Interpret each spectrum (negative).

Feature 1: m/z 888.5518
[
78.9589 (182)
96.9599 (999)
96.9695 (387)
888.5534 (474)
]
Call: Unknown. CE 27.5.

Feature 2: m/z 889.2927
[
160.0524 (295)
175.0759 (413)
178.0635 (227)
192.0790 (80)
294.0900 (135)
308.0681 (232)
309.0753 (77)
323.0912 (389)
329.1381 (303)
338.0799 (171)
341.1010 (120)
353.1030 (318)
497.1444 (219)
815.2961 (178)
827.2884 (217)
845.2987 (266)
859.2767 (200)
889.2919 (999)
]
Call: Unknown. CE 27.5.

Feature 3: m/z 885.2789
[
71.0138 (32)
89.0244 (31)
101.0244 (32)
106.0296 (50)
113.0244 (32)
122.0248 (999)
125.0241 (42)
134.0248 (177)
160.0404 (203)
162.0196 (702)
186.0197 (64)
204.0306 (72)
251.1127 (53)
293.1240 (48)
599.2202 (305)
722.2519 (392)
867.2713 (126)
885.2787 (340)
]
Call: Unassigned. CE 27.5.

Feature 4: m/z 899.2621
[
134.0373 (164) C8H6O2-•
149.0609 (29)
160.0166 (151)
161.0241 (60) C9H5O3-
175.0040 (123)
175.0401 (596) C10H7O3-
179.0348 (49) C9H7O4-
190.0273 (931) C10H6O4-•
191.0707 (24)
193.0507 (391) C10H9O4-
205.0508 (821) C11H9O4-
235.0612 (88) C12H11O5-
265.0716 (22)
675.1868 (45)
693.2043 (222) C32H37O17-
899.2607 (999) precursor
]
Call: The ion is C43H47O21-. Likely class: Cinnamic acids and derivatives. Estimated probability 0.97. CE 27.5.

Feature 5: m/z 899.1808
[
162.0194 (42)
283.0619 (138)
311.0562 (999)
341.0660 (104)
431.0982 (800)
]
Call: Unknown. CE 27.5.

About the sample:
Study organism: Oryza sativa
Mass spectrometer: Q Exactive
Title: Reference metabolome of Oryza sativa, several tissues, redundant spectra removed
